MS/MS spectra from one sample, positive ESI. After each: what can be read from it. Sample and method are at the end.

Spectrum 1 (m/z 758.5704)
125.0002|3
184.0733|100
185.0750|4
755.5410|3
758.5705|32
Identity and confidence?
Level 3: PC 34:2 | C42H80NO8P | [M+H]+. Only the total of carbons and double bonds is known. It comes off at 488 s.
Peak formulas, by exact mass: 184.0733: C5H15NO4P+; 758.5705: C42H81NO8P+ precursor

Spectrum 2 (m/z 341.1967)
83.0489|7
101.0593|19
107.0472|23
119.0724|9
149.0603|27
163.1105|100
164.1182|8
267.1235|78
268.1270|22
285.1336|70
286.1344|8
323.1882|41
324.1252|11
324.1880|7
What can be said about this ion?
Likely formula C18H28O6 ([M+H]+, ion C18H29O6+). Estimated probability 0.97. It comes off at 420 s.
Chance of each structure for C18H28O6 [M+H]+: CC(C)(C)c1cc(CCC(=O)OCC(CO)(CO)CO)ccc1O (in silico): 0.21; other: 0.79
Peak formulas, by exact mass: 83.0489: C5H7O+; 101.0593: C5H9O2+; 149.0603: C9H9O2+; 163.1105: C11H15O+; 267.1235: C14H19O5+; 285.1336: C14H21O6+

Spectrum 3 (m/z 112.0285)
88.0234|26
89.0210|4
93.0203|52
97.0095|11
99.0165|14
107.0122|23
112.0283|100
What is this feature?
Unknown. It comes off at 360 s.

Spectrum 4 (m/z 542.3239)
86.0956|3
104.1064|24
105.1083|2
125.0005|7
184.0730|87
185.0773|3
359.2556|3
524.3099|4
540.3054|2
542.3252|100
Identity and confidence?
[M+H]+ of LPC 20:5, C28H48NO7P (rule-based lipid annotation). The chain is known only by its carbons and double bonds. It comes off at 457 s.
Peak formulas, by exact mass: 104.1064: C5H14NO+; 125.0005: C2H6O4P+; 184.0730: C5H15NO4P+; 524.3099: C28H47NO6P+; 542.3252: C28H49NO7P+ precursor

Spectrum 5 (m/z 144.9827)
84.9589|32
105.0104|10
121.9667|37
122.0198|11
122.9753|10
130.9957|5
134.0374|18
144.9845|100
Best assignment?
Unknown. It comes off at 426 s.

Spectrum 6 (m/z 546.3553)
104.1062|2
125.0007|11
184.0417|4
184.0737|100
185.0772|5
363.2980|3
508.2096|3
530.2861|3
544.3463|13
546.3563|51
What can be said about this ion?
LPC 20:3, C28H52NO7P, [M+H]+; lysophosphatidylcholine by its class-specific fragments. It comes off at 490 s.
Peak formulas, by exact mass: 125.0007: C2H6O4P+; 184.0737: C5H15NO4P+; 546.3563: C28H53NO7P+ precursor

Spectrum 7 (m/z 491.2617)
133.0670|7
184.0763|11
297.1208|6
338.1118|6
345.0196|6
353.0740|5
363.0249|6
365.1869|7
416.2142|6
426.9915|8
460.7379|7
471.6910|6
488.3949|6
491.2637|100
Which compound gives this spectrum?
Not annotated. It comes off at 427 s.

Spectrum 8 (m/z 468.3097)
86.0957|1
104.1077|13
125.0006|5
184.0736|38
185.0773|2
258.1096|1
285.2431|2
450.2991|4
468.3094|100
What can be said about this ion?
Fragments are those of a lysophosphatidylcholine. Mass fits LPC 14:0, C22H46NO7P, as [M+H]+. The spectrum gives chain length, not branching or attachment site. It comes off at 449 s.
Peak formulas, by exact mass: 104.1077: C5H14NO+; 125.0006: C2H6O4P+; 184.0736: C5H15NO4P+; 285.2431: C17H33O3+; 450.2991: C22H45NO6P+; 468.3094: C22H47NO7P+ precursor

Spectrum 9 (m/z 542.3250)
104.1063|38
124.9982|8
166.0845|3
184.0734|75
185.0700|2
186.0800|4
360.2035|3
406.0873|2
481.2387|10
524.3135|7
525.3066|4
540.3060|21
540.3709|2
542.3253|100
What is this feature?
LPC 20:5, C28H48NO7P, [M+H]+; lysophosphatidylcholine by its class-specific fragments. Double-bond position and branching are not determined. It comes off at 460 s.
Peak formulas, by exact mass: 104.1063: C5H14NO+; 184.0734: C5H15NO4P+; 524.3135: C28H47NO6P+; 542.3253: C28H49NO7P+ precursor

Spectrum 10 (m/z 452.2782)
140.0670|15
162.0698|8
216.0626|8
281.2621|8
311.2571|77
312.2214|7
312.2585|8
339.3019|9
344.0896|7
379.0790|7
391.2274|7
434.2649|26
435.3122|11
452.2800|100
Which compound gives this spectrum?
[M+H]+ of LPE 16:1, C21H42NO7P (rule-based lipid annotation). The chain is known only by its carbons and double bonds. It comes off at 460 s.
Peak formulas, by exact mass: 216.0626: C5H15NO6P+; 311.2571: C19H35O3+; 391.2274: C19H36O6P+; 434.2649: C21H41NO6P+; 452.2800: C21H43NO7P+ precursor

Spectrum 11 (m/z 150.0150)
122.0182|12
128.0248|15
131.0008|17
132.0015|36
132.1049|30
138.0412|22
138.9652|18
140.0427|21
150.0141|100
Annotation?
No confident match or formula. It comes off at 379 s.

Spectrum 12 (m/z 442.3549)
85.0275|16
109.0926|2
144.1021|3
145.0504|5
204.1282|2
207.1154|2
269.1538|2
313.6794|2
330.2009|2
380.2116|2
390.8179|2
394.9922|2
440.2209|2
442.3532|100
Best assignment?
Fragments are those of a acylcarnitine. Mass fits CAR 18:1;O, C25H47NO5, as [M+H]+. It comes off at 483 s.
Peak formulas, by exact mass: 85.0275: C4H5O2+; 144.1021: C7H14NO2+; 145.0504: C6H9O4+; 207.1154: C16H15+; 442.3532: C25H48NO5+ precursor

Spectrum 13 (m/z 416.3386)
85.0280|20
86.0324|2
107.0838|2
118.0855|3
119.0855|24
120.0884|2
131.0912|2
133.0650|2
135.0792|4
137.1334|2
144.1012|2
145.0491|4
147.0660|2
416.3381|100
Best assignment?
CAR 16:0;O, C23H45NO5, [M+H]+; acylcarnitine by its class-specific fragments. It comes off at 465 s.
Peak formulas, by exact mass: 85.0280: C4H5O2+; 118.0855: C5H12NO2+; 119.0855: C9H11+; 133.0650: C9H9O+; 135.0792: C9H11O+; 137.1334: C10H17+; 144.1012: C7H14NO2+; 145.0491: C6H9O4+; 147.0660: C6H11O4+; 416.3381: C23H46NO5+ precursor

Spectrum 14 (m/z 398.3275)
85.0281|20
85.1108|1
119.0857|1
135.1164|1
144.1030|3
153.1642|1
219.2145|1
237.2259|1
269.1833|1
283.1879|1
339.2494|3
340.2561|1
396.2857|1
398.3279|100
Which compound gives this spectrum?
Fragments are those of a acylcarnitine. Mass fits CAR 16:1, C23H43NO4, as [M+H]+. Double-bond position and branching are not determined. It comes off at 486 s.
Peak formulas, by exact mass: 85.0281: C4H5O2+; 119.0857: C9H11+; 135.1164: C10H15+; 144.1030: C7H14NO2+; 153.1642: C11H21+; 283.1879: C16H27O4+; 398.3279: C23H44NO4+ precursor

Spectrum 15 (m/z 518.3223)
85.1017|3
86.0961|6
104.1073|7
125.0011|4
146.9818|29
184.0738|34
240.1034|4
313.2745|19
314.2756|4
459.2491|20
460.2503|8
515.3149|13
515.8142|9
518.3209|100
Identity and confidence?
The ion is C24H50NNaO7P+. Class: Glycerophospholipids. Estimated probability 1.00. It comes off at 487 s.
Peak formulas, by exact mass: 85.1017: C6H13+; 86.0961: C5H12N+; 104.1073: C5H14NO+; 146.9818: C2H5NaO4P+; 313.2745: C19H37O3+; 459.2491: C21H41NaO7P+; 518.3209: C24H50NNaO7P+ precursor

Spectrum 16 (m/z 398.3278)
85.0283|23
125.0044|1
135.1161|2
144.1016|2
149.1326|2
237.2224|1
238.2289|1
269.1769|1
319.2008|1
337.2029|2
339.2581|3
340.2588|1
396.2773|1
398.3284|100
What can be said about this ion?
The ion is C23H44NO4+. Class: Fatty Acyls. Estimated probability 0.98. It comes off at 484 s.
Peak formulas, by exact mass: 85.0283: C4H5O2+; 135.1161: C10H15+; 144.1016: C7H14NO2+; 149.1326: C11H17+; 237.2224: C16H29O+; 269.1769: C15H25O4+; 398.3284: C23H44NO4+ precursor

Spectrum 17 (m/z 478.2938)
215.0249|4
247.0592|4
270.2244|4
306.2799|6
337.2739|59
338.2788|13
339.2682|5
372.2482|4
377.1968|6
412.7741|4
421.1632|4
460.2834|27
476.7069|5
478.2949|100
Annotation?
Fragments are those of a lysophosphatidylethanolamine. Mass fits LPE 18:2, C23H44NO7P, as [M+H]+. The chain is known only by its carbons and double bonds. It comes off at 477 s.
Peak formulas, by exact mass: 306.2799: C20H36NO+; 337.2739: C21H37O3+; 372.2482: C16H39NO6P+; 460.2834: C23H43NO6P+; 478.2949: C23H45NO7P+ precursor

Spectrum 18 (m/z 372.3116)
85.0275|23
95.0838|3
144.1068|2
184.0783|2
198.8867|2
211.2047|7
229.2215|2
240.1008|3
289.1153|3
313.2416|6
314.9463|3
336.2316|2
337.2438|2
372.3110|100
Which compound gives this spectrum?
The ion is C21H42NO4+. Class: Fatty Acyls. Estimated probability 0.97. It comes off at 471 s.
Peak formulas, by exact mass: 85.0275: C4H5O2+; 211.2047: C14H27O+; 372.3110: C21H42NO4+ precursor

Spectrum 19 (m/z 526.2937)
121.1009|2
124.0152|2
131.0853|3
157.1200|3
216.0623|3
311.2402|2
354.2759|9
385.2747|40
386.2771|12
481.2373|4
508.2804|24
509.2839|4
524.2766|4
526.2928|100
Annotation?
[M+H]+ of LPE 22:6, C27H44NO7P (rule-based lipid annotation). Double-bond position and branching are not determined. It comes off at 475 s.
Peak formulas, by exact mass: 121.1009: C9H13+; 124.0152: C2H7NO3P+; 131.0853: C10H11+; 216.0623: C5H15NO6P+; 385.2747: C25H37O3+; 481.2373: C25H38O7P+; 508.2804: C27H43NO6P+; 526.2928: C27H45NO7P+ precursor

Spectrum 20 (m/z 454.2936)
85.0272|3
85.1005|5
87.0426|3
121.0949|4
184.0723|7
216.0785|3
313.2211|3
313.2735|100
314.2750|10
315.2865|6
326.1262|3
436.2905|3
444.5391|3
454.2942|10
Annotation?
The ion is C21H45NO7P+. Class: Glycerophospholipids. Estimated probability 0.97. It comes off at 484 s.
Peak formulas, by exact mass: 85.1005: C6H13+; 184.0723: C5H15NO4P+; 313.2735: C19H37O3+; 315.2865: C19H39O3+; 454.2942: C21H45NO7P+ precursor

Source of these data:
Sample origin: Mus musculus
Mass spectrometer: Bruker impact HD (Q-TOF)
Sample metadata: material: fetal liver; time: embryonic day 17.5
Title: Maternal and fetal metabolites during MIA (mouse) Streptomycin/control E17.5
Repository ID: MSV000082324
